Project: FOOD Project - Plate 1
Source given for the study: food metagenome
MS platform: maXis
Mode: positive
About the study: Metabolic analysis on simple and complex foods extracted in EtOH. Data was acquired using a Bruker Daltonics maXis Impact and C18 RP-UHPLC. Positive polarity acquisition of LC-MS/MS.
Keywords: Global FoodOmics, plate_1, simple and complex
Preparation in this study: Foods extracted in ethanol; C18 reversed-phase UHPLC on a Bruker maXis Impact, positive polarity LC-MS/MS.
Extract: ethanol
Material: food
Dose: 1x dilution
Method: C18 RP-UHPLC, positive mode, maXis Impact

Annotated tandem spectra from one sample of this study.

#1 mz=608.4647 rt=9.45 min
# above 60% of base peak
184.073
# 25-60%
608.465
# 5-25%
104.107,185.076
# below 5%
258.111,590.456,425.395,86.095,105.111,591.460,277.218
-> [M+H]+ of LPC 24:0, C32H66NO7P (rule-based lipid annotation).
Peak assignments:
608.465 = precursor
590.456 = C32H65NO6P+ loss of H2O
258.111 = C8H21NO6P+
104.107 = C5H14NO+

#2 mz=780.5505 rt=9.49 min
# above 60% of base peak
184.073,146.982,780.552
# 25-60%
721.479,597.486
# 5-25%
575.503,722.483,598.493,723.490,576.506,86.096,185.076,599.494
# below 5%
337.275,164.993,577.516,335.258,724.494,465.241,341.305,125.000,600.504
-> Ion formula C42H80NNaO8P+; adduct and structure open. Likely class: Glycerophospholipids. Estimated probability 0.98.
Peak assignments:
780.552 = precursor
721.479 = C39H71NaO8P+ loss of C3H9N
598.493 = C33H70NNaO4P+
146.982 = C2H5NaO4P+
86.096 = C5H12N+

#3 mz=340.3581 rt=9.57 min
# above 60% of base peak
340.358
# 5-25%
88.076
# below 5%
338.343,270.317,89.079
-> Ion C22H46NO+, likely [M+H]+ of C22H45NO; structure open. Estimated probability 0.99.
Structure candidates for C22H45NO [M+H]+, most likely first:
N-octadecylbutanamide, CCCCCCCCCCCCCCCCCCNC(=O)CCC, p=0.06
2-methyl-N-octadecylpropanamide, CCCCCCCCCCCCCCCCCCNC(=O)C(C)C, p=0.04
4-octadecylmorpholine, CCCCCCCCCCCCCCCCCCN1CCOCC1, p=0.03
something else, p=0.87
Peak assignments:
340.358 = precursor
270.317 = C18H40N+ loss of C4H6O
88.076 = C4H10NO+

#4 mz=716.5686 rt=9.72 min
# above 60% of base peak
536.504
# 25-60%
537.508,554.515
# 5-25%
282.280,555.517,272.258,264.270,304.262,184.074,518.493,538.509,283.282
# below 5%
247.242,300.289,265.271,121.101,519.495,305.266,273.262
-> Ion C40H78NO9+, likely [M+H]+ of C40H77NO9; structure open. Likely class: Sphingolipids. Estimated probability 0.99.
Peak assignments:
554.515 = C34H68NO4+
536.504 = C34H66NO3+
518.493 = C34H64NO2+
282.280 = C18H36NO+
272.258 = C16H34NO2+
247.242 = C18H31+

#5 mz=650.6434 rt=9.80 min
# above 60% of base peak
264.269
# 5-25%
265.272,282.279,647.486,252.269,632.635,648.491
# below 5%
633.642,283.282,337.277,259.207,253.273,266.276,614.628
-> Head-group and chain ions give ceramide: Cer 18:1;O2/24:0, C42H83NO3, [M+H]+. Double-bond positions are not determined.
Peak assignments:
632.635 = C42H82NO2+ loss of H2O
282.279 = C18H36NO+
264.269 = C18H34N+
252.269 = C17H34N+

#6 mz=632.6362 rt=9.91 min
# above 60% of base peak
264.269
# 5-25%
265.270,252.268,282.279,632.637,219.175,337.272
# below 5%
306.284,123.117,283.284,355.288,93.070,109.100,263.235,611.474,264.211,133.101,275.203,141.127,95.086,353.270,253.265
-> Fragments are those of a ceramide. Mass fits Cer 18:1;O2/24:0, C42H83NO3, as [M+H-H2O]+.
Peak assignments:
632.637 = precursor
282.279 = C18H36NO+
264.269 = C18H34N+
252.268 = C17H34N+
219.175 = C15H23O+
123.117 = C9H15+
93.070 = C7H9+

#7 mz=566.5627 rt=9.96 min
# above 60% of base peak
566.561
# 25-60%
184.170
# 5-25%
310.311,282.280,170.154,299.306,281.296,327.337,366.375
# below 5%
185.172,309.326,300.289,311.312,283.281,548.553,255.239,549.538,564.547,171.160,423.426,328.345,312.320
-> Formula C35H71N3O2 ([M+H]+), rings plus double bonds: 2. No structure assigned.
Peak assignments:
566.561 = precursor
548.553 = C35H70N3O+ loss of H2O
327.337 = C20H43N2O+
310.311 = C20H40NO+
309.326 = C20H41N2+
300.289 = C18H38NO2+
299.306 = C18H39N2O+
282.280 = C18H36NO+
281.296 = C18H37N2+
184.170 = C11H22NO+
170.154 = C10H20NO+

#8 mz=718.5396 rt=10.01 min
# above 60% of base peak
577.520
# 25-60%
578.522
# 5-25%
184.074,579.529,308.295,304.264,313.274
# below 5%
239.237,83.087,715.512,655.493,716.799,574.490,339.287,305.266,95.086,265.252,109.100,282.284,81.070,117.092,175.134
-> Ion formula C39H77NO8P+; adduct and structure open. Estimated probability 1.00.
Peak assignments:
577.520 = C37H69O4+
313.274 = C19H37O3+
308.295 = C20H38NO+
304.264 = C20H34NO+
239.237 = C16H31O+

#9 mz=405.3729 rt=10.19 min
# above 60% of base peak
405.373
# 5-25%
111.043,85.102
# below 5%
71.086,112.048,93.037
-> Ion C27H49O2+, likely [M+H]+ of C27H48O2; structure open. Estimated probability 0.90.
Structure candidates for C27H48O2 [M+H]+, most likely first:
4-henicosoxyphenol, CCCCCCCCCCCCCCCCCCCCCOc1ccc(O)cc1, p=0.30
3-henicosoxyphenol, CCCCCCCCCCCCCCCCCCCCCOc1cccc(O)c1, p=0.28
3-ethoxy-5-nonadecylphenol, CCCCCCCCCCCCCCCCCCCc1cc(O)cc(OCC)c1, p=0.05
something else, p=0.37
Peak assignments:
405.373 = precursor
111.043 = C6H7O2+
85.102 = C6H13+
71.086 = C5H11+

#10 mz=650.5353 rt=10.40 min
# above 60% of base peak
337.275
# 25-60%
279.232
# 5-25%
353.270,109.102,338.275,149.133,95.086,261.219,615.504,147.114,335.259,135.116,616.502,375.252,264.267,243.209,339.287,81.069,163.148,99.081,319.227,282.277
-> Ion C39H72NO6+, likely [M+NH4]+ of C39H68O6; structure open. Likely class: Glycerolipids. Estimated probability 0.94.
Peak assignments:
353.270 = C21H37O4+
337.275 = C21H37O3+
335.259 = C21H35O3+
319.227 = C20H31O3+
279.232 = C18H31O2+
163.148 = C12H19+
149.133 = C11H17+
135.116 = C10H15+
109.102 = C8H13+
99.081 = C6H11O+
95.086 = C7H11+
81.069 = C6H9+

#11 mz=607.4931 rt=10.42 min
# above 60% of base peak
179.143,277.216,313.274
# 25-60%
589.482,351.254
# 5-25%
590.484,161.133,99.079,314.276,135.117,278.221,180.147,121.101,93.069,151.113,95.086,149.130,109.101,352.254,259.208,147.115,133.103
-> Ion formula probably C37H67O6+.
Peak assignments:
589.482 = C37H65O5+ loss of H2O
351.254 = C21H35O4+
313.274 = C19H37O3+
277.216 = C18H29O2+
179.143 = C12H19O+
161.133 = C12H17+
135.117 = C10H15+
121.101 = C9H13+
109.101 = C8H13+
95.086 = C7H11+
93.069 = C7H9+

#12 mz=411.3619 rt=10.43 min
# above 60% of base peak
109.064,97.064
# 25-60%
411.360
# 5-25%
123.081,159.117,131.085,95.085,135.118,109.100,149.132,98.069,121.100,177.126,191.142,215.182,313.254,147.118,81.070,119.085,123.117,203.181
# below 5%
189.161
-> Ion C29H47O+, likely [M+H]+ of C29H46O; structure open. Estimated probability 0.94.
Structure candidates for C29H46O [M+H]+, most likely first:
Stigmasta-4,22-dien-3-one, CCC(C=CC(C)C1CCC2C3CCC4=CC(=O)CCC4(C)C3CCC12C)C(C)C, p=0.21
C=C(CCC(C)C1CCC2C3CCC4=CC(=O)CCC4(C)C3CCC12C)C(C)CC, p=0.03
something else, p=0.76
Peak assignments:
411.360 = precursor
159.117 = C12H15+
149.132 = C11H17+
135.118 = C10H15+
131.085 = C10H11+
123.117 = C9H15+
123.081 = C8H11O+
119.085 = C9H11+
109.064 = C7H9O+
97.064 = C6H9O+
95.085 = C7H11+
81.070 = C6H9+

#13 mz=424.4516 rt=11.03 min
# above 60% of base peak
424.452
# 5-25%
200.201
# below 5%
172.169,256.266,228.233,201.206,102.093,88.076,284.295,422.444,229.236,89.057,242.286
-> Ion C28H58NO+, likely [M+H]+ of C28H57NO; structure open. Estimated probability 0.97.
Structure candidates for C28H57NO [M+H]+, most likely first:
N-hexadecyldodecanamide, CCCCCCCCCCCCCCCCNC(=O)CCCCCCCCCCC, p=0.46
N-dodecylhexadecanamide, CCCCCCCCCCCCCCCC(=O)NCCCCCCCCCCCC, p=0.14
N-octadecyldecanamide, CCCCCCCCCCCCCCCCCCNC(=O)CCCCCCCCC, p=0.07
N-octylicosanamide, CCCCCCCCCCCCCCCCCCCC(=O)NCCCCCCCC, p=0.04
N-tetradecyltetradecanamide, CCCCCCCCCCCCCCNC(=O)CCCCCCCCCCCCC, p=0.03
something else, p=0.26
Peak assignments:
284.295 = C18H38NO+
228.233 = C14H30NO+
200.201 = C12H26NO+
172.169 = C10H22NO+
88.076 = C4H10NO+

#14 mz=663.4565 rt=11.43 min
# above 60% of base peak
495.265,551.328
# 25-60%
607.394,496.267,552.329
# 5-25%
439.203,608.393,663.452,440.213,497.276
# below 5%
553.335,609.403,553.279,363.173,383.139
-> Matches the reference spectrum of Tris(2,4-di-tert-butylphenyl)phosphate. Formula C42H63O4P, ion [M+H]+, structure CC(C)(C)c1ccc(OP(=O)(Oc2ccc(C(C)(C)C)cc2C(C)(C)C)Oc2ccc(C(C)(C)C)cc2C(C)(C)C)c(C(C)(C)C)c1. Belongs to Organic acids and derivatives / Organic phosphoric acids and derivatives.
Peak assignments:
663.452 = precursor
551.328 = C34H48O4P+
495.265 = C30H40O4P+
439.203 = C26H32O4P+

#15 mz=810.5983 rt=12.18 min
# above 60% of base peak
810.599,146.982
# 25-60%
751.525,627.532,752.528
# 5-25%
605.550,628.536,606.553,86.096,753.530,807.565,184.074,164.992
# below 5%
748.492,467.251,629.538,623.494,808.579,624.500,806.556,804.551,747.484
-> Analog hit: PC 34:1 | [M+Na]+ | delta +28.0313 | +C2H4. Likely C44H86NO8P, observed as [M+Na]+. Suggests C2H4 more (chain two carbons longer, or two methyls). The link is tentative.
Peak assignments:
810.599 = precursor
751.525 = C41H77NaO8P+ loss of C3H9N
627.532 = C39H72NaO4+
146.982 = C2H5NaO4P+
86.096 = C5H12N+

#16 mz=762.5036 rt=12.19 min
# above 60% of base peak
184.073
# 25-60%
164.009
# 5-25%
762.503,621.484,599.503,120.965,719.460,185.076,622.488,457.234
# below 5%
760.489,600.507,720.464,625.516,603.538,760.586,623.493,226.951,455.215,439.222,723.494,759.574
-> Ion formula C41H74NNaO8P+; adduct and structure open. Likely class: Glycerophospholipids. Another ion of the same compound would help confirm this. Estimated probability 0.97.
Peak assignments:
762.503 = precursor
719.460 = C39H69NaO8P+ loss of C2H5N
621.484 = C39H66NaO4+
164.009 = C2H8NNaO4P+
